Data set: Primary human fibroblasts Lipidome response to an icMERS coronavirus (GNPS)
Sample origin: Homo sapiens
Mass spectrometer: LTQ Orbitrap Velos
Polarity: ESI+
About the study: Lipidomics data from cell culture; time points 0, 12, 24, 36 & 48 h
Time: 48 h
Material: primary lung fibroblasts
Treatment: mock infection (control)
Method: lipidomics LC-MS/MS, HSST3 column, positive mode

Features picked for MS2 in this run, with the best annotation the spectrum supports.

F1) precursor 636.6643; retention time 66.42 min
95.0856   100 = C7H11+; 96.0890   21; 97.1012   57 = C7H13+; 98.1045   9; 109.1012   78 = C8H13+; 110.1046   14; 111.1168   32 = C8H15+; 112.1202   8; 123.1168   44 = C9H15+; 124.1202   10; 125.1326   10 = C9H17+; 137.1324   24 = C10H17+; 151.1477   10 = C11H19+; 267.2677   25 = C18H35O+; 268.2731   10; 268.3000   16 = C18H38N+; 281.2480   10 = C18H33O2+; 281.2836   8 = C19H37O+; 284.2938   9 = C18H38NO+; 296.3283   9; 297.2797   11 = C19H37O2+; 323.3312   9 = C22H43O+; 324.3617   12 = C22H46N+; 340.3582   11 = C22H46NO+; 352.3925   24 = C24H50N+; 368.3895   9 = C24H50NO+; 618.6497   25 = C42H84NO+ (H2O lost); 618.7166   10
Interpretation: The ion is C42H86NO2+.

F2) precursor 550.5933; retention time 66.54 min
270.3157   7 = C18H40N+; 294.3154   98 = C20H40N+; 295.3190   9; 296.3311   100 = C20H42N+; 297.3344   10; 298.3105   12 = C19H40NO+; 300.3260   16 = C19H42NO+; 532.5817   71 = C37H74N+ (H2O lost); 533.5841   18
Interpretation: The ion is C37H76NO+.

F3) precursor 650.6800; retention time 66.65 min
95.0855   2 = C7H11+; 97.1012   1 = C7H13+; 109.1011   2 = C8H13+; 111.1166   1 = C8H15+; 123.1168   1 = C9H15+; 137.1320   1 = C10H17+; 284.2956   1; 295.2997   2 = C20H39O+; 296.3311   1 = C20H42N+; 310.3110   1 = C20H40NO+; 310.3455   1; 323.3305   2 = C22H43O+; 324.3622   9 = C22H46N+; 328.3571   2 = C21H46NO+; 338.3414   11 = C22H44NO+; 342.3357   1 = C21H44NO2+; 351.3624   1 = C24H47O+; 352.3931   10 = C24H50N+; 356.3881   2 = C23H50NO+; 366.3727   10 = C24H48NO+; 380.4234   1 = C26H54N+; 394.4045   1 = C26H52NO+; 566.6235   1 = C38H80NO+ (C5H8O lost); 604.6395   1; 621.6727   2; 622.6772   1; 632.6705   15 = C43H86NO+ (H2O lost); 650.6806   100 = C43H88NO2+ (precursor)
Interpretation: Likely formula C43H87NO2 ([M+H]+, ion C43H88NO2+).

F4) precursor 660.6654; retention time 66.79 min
252.2685   13 = C17H34N+; 264.2686   100 = C18H34N+; 280.2998   4; 282.2792   21 = C18H36NO+; 292.2999   31 = C20H38N+; 310.3105   6 = C20H40NO+; 396.4196   3; 642.6555   3; 660.6646   3 = C44H86NO2+ (precursor)
Interpretation: Level 3: Cer 44:1;O2 | C44H87NO3 | [M+H-H2O]+.

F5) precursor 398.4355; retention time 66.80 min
282.3154   6 = C19H40N+; 300.3258   100 = C19H42NO+ (C7H14 lost); 310.3465   3; 328.3571   69 = C21H46NO+ (C5H10 lost); 398.4351   22 = C26H56NO+ (precursor)
Interpretation: The ion is C26H56NO+.

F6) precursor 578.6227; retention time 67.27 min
95.0857   2 = C7H11+; 97.1013   1 = C7H13+; 109.1013   1 = C8H13+; 111.1170   1 = C8H15+; 123.1169   1 = C9H15+; 151.1482   1 = C11H19+; 256.2634   5 = C16H34NO+; 270.2790   1 = C17H36NO+; 272.2950   1 = C17H38NO+; 284.2950   10 = C18H38NO+; 300.3262   2 = C19H42NO+; 312.3263   10 = C20H42NO+; 326.3417   5 = C21H44NO+; 327.3456   1; 328.3575   1 = C21H46NO+; 340.3576   5 = C22H46NO+; 356.3884   1 = C23H50NO+; 578.6210   100 = C39H80NO+ (precursor)
Interpretation: Likely formula C39H79NO ([M+H]+, ion C39H80NO+).
Ranked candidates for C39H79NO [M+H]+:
  nonatriacontanamide, CCCCCCCCCCCCCCCCCCCCCCCCCCCCCCCCCCCCCCC(N)=O: 0.09
  N-octadecylhenicosanamide, CCCCCCCCCCCCCCCCCCCCC(=O)NCCCCCCCCCCCCCCCCCC: 0.06
  CCCCCCCCCCCCCCCCCCCCCC(=O)NCCCCCCCCCCCCCCCCC (in silico): 0.04
  CCCCCCCCCCCCCCCCCCCNC(=O)CCCCCCCCCCCCCCCCCCC (in silico): 0.04
  none of these: 0.77

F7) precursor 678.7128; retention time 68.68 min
95.0854   1; 97.1012   2 = C7H13+; 98.0963   1; 109.1011   1; 111.1170   1; 112.1122   1; 123.1168   1; 155.1179   1; 184.0730   1; 323.3308   3 = C22H43O+; 336.3623   3 = C23H46N+; 338.3749   1; 340.3570   4 = C22H46NO+; 350.3782   2 = C24H48N+; 352.3918   3 = C24H50N+; 354.3725   26 = C23H48NO+; 356.3882   2 = C23H50NO+; 366.3728   3 = C24H48NO+; 368.3885   7 = C24H50NO+; 660.7011   30 = C45H90NO+ (H2O lost); 678.7120   100 = C45H92NO2+ (precursor)
Interpretation: The ion is C45H92NO2+.

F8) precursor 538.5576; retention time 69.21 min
254.2841   13 = C17H36N+; 268.2998   11 = C18H38N+; 282.3155   16 = C19H40N+; 296.3309   13 = C20H42N+; 492.5493   100 = C34H70N+ (CH2O2 lost)
Interpretation: Likely formula C35H71NO2 ([M+H]+, ion C35H72NO2+). Class: Carboxylic acids and derivatives.
Ranked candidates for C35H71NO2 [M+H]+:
  CCCCCCCCCCCCCCCCCC(NCCCCCCCCCCCCCCCC)C(=O)O (in silico): 0.05
  CCCCCCCCCCCCCCCCCCNC(CCCCCCCCCCCCCCC)C(=O)O (in silico): 0.04
  CCCCCCCCCCCCCCCCCCC(NCCCCCCCCCCCCCCC)C(=O)O (in silico): 0.03
  none of these: 0.88

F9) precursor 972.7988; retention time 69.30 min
91.0542   100 = C7H7+; 93.0699   80 = C7H9+; 95.0855   91 = C7H11+; 97.1012   22 = C7H13+; 105.0698   77 = C8H9+; 107.0855   54 = C8H11+; 109.1011   55 = C8H13+; 117.0698   69 = C9H9+; 119.0855   80 = C9H11+; 121.1011   60 = C9H13+; 123.1167   22 = C9H15+; 129.0698   30 = C10H9+; 131.0854   93 = C10H11+; 133.1010   60 = C10H13+; 135.1166   40 = C10H15+; 143.0854   27 = C11H11+; 145.1010   60 = C11H13+; 147.1166   35 = C11H15+; 157.1010   26 = C12H13+; 159.1166   42 = C12H15+; 161.1322   25 = C12H17+; 171.1165   25 = C13H15+; 173.1322   30 = C13H17+; 184.0731   82; 185.1320   20 = C14H17+; 187.1477   20 = C14H19+; 201.1634   31 = C15H21+; 625.5178   23 = C41H69O4+
Interpretation: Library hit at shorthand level: TG 60:10 | C63H102O6 | [M+NH4]+. Sum composition; the individual chains are not resolved.

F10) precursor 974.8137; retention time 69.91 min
91.0543   86 = C7H7+; 93.0699   63 = C7H9+; 95.0856   93 = C7H11+; 97.1011   21 = C7H13+; 105.0698   71 = C8H9+; 107.0855   46 = C8H11+; 109.1011   57 = C8H13+; 117.0698   43 = C9H9+; 119.0855   73 = C9H11+; 121.1011   63 = C9H13+; 123.1167   26 = C9H15+; 129.0698   23 = C10H9+; 131.0854   68 = C10H11+; 133.1010   59 = C10H13+; 135.1167   37 = C10H15+; 143.0854   19 = C11H11+; 145.1010   43 = C11H13+; 147.1167   27 = C11H15+; 149.1324   17 = C11H17+; 157.1011   21 = C12H13+; 159.1166   32 = C12H15+; 161.1324   24 = C12H17+; 171.1166   20 = C13H15+; 173.1323   23 = C13H17+; 184.0731   100 = C9H12O4+•; 185.1321   16 = C14H17+; 201.1635   15 = C15H21+; 203.1790   22 = C15H23+
Interpretation: Ion C63H108NO6+; neutral C63H104O6, RDBE 12; structure open.

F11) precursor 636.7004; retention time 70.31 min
282.3155   4 = C19H40N+; 296.3310   6 = C20H42N+; 300.3259   26 = C19H42NO+; 310.3469   1; 324.3620   2 = C22H46N+; 328.3570   3 = C21H46NO+; 338.3778   4 = C23H48N+; 352.3934   6 = C24H50N+; 356.3884   19 = C23H50NO+; 380.4242   1; 618.6918   4 = C43H88N+ (H2O lost); 636.7011   100 = C43H90NO+ (precursor)
Interpretation: Ion formula probably C43H90NO+.

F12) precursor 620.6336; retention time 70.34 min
95.0856   9 = C7H11+; 97.1013   3; 109.1012   6 = C8H13+; 123.1169   3; 282.3156   18 = C19H40N+; 298.3104   100 = C19H40NO+; 308.3309   2; 326.3416   20 = C21H44NO+; 338.3780   59 = C23H48N+; 354.3728   95 = C23H48NO+; 364.3936   7 = C25H50N+; 382.4041   50 = C25H52NO+
Interpretation: The ion is C41H82NO2+.

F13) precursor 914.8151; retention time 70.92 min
93.0699   20 = C7H9+; 95.0855   66 = C7H11+; 97.1011   28 = C7H13+; 107.0854   22 = C8H11+; 109.1011   45 = C8H13+; 111.1167   15 = C8H15+; 121.1010   38 = C9H13+; 123.1167   28 = C9H15+; 135.1166   31 = C10H15+; 137.1322   14 = C10H17+; 149.1321   18 = C11H17+; 163.1479   14 = C12H19+; 265.2521   27 = C18H33O+; 289.2520   15 = C20H33O+; 313.2730   13 = C19H37O3+; 339.2889   20 = C21H39O3+; 565.5178   21 = C36H69O4+; 577.5179   67 = C37H69O4+; 589.5178   18 = C38H69O4+; 591.5341   61 = C38H71O4+; 601.5176   15 = C39H69O4+; 603.5348   25 = C39H71O4+; 613.5184   24 = C40H69O4+; 615.5330   100 = C40H71O4+; 617.5496   14 = C40H73O4+; 627.5332   33 = C41H71O4+; 629.5496   28 = C41H73O4+; 641.5491   67 = C42H73O4+
Interpretation: [M+NH4]+ of TG 55:4, C58H104O6 (rule-based lipid annotation).

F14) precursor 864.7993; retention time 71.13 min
95.0855   27 = C7H11+; 97.1012   14 = C7H13+; 109.1011   20 = C8H13+; 111.1168   6 = C8H15+; 121.1010   5 = C9H13+; 123.1168   13 = C9H15+; 135.1166   6 = C10H15+; 137.1322   7 = C10H17+; 149.1321   3; 151.1479   4 = C11H19+; 165.1637   3; 184.0731   5; 204.1011   4 = C12H14NO2+; 220.1327   3; 239.2366   12 = C16H31O+; 247.2415   4; 265.2521   14 = C18H33O+; 313.2738   4; 537.4866   5 = C34H65O4+; 551.5031   13 = C35H67O4+; 563.5026   22 = C36H67O4+; 565.5178   95 = C36H69O4+; 577.5182   84 = C37H69O4+; 579.5322   9 = C37H71O4+; 591.5336   100 = C38H71O4+; 593.5474   4 = C38H73O4+; 605.5491   13 = C39H73O4+; 619.5670   3
Interpretation: Lipid: TG 51:1 (C54H102O6, [M+NH4]+).

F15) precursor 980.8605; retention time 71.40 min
91.0543   27 = C7H7+; 93.0699   34 = C7H9+; 95.0856   100 = C7H11+; 97.1012   43 = C7H13+; 105.0699   31 = C8H9+; 107.0856   29 = C8H11+; 109.1012   72 = C8H13+; 111.1169   23 = C8H15+; 117.0698   21 = C9H9+; 119.0855   31 = C9H11+; 121.1011   60 = C9H13+; 123.1168   40 = C9H15+; 131.0855   36 = C10H11+; 133.1012   28 = C10H13+; 135.1167   49 = C10H15+; 145.1010   27 = C11H13+; 147.1168   19 = C11H15+; 149.1323   24 = C11H17+; 161.1323   20 = C12H17+; 265.2526   29 = C18H33O+; 369.3146   21 = C26H41O+; 577.5186   73 = C37H69O4+; 603.5336   21 = C39H71O4+; 605.5497   23 = C39H73O4+; 653.5504   30 = C43H73O4+; 679.5655   21 = C45H75O4+; 681.5812   93 = C45H77O4+; 707.5959   44 = C47H79O4+
Interpretation: triacylglycerol; TG 60:6; C63H110O6; [M+NH4]+.

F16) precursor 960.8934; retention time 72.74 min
95.0855   36 = C7H11+; 97.1012   20 = C7H13+; 109.1011   27 = C8H13+; 111.1168   13 = C8H15+; 121.1010   12 = C9H13+; 123.1167   16 = C9H15+; 125.1322   4; 135.1166   13 = C10H15+; 137.1323   8 = C10H17+; 149.1322   9 = C11H17+; 163.1480   4; 239.2366   10 = C16H31O+; 265.2520   9 = C18H33O+; 293.2837   12 = C20H37O+; 303.3044   5 = C22H39+; 313.2733   4 = C19H37O3+; 321.3146   18 = C22H41O+; 349.3459   7 = C24H45O+; 549.4863   7 = C35H65O4+; 577.5180   37 = C37H69O4+; 603.5327   6 = C39H71O4+; 605.5488   100 = C39H73O4+; 633.5801   70 = C41H77O4+; 659.5964   18 = C43H79O4+; 661.6111   50 = C43H81O4+; 687.6274   83 = C45H83O4+; 689.6439   7 = C45H85O4+; 715.6575   21 = C47H87O4+
Interpretation: triacylglycerol; TG 58:2; C61H114O6; [M+NH4]+.

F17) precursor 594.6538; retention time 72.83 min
254.2840   3; 268.2997   3; 272.2946   100 = C17H38NO+; 282.3154   25 = C19H40N+; 296.3311   3; 300.3258   71 = C19H42NO+; 310.3096   5; 310.3472   9 = C21H44N+; 311.3136   6; 338.3777   21 = C23H48N+; 340.3932   12 = C23H50N+; 352.3934   17 = C24H50N+; 356.3884   26 = C23H50NO+; 394.4405   8 = C27H56N+; 436.4871   5 = C30H62N+; 506.5655   3; 538.5912   3; 576.6454   5 = C40H82N+ (H2O lost); 594.6551   64 = C40H84NO+ (precursor)
Interpretation: The ion is C40H84NO+. Class: Organonitrogen compounds.

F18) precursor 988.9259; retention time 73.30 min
575.6293   3; 577.6296   53 = C40H81O+; 579.6440   4; 603.6732   23; 605.6738   27; 631.7159   2; 633.0828   3; 633.7103   87; 659.7594   3; 661.7531   27 = C47H97+; 687.7819   38; 688.8978   3; 689.7786   100; 690.5843   3; 691.7547   2; 715.7610   83; 717.7897   7 = C50H101O+; 743.8289   5; 926.1285   4; 954.1136   4; 970.1941   2; 971.4031   9; 972.0674   37
Interpretation: The ion is C63H122NO6+.

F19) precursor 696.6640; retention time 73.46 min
193.2336   4; 311.3435   7; 327.2733   5; 328.2833   4; 357.3442   3; 369.3497   100 = C27H45+; 440.3864   5 = C30H50NO+; 454.3920   3; 458.6875   6; 510.7431   4; 551.7733   3; 598.4897   3; 609.5839   3; 620.4730   3; 622.7415   3; 635.9639   3; 636.7565   5; 637.4788   4; 638.4713   10; 640.5463   3; 650.7695   4; 652.4882   4; 660.7913   4; 661.8062   3; 678.6409   53; 679.6451   21; 680.5961   3; 687.3206   4
Interpretation: Fragments are those of a cholesteryl ester. Mass fits CE 20:1, C47H82O2, as [M+NH4]+.

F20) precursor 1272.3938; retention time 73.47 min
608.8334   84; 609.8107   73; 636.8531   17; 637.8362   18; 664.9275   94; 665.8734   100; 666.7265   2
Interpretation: No confident match or formula.

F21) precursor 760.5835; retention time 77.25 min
184.0352   100 = C8H8O5+•; 184.8811   4; 281.1208   10; 282.1557   6; 283.1826   5; 355.2738   2; 429.1951   4; 430.1613   3; 431.1323   9; 503.1743   5; 504.2508   9; 505.2538   14; 547.4484   2; 702.7949   2; 725.3419   3; 742.1738   4; 742.8920   10; 743.7053   5
Interpretation: The ion is C42H83NO8P+.

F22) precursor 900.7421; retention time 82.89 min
184.0722   100 = C5H15NO4P+; 491.1436   3; 492.5512   4 = C34H70N+; 601.7573   5; 603.5046   11; 618.5525   5; 636.5568   9 = C39H74NO5+; 715.8126   13; 717.5852   4; 782.8965   8; 785.9662   4; 810.7336   4; 815.7067   7; 816.5038   6; 827.1582   5; 834.4775   5; 840.0322   6; 840.9318   19; 841.7614   10; 842.7273   6; 844.1471   3; 854.8390   5; 864.9268   6; 866.0394   5; 882.3973   31; 883.0758   26; 883.9060   28; 891.9398   4
Interpretation: Fragments are those of a phosphatidylcholine. Mass fits PC 44:1, C52H102NO8P, as [M+H]+.
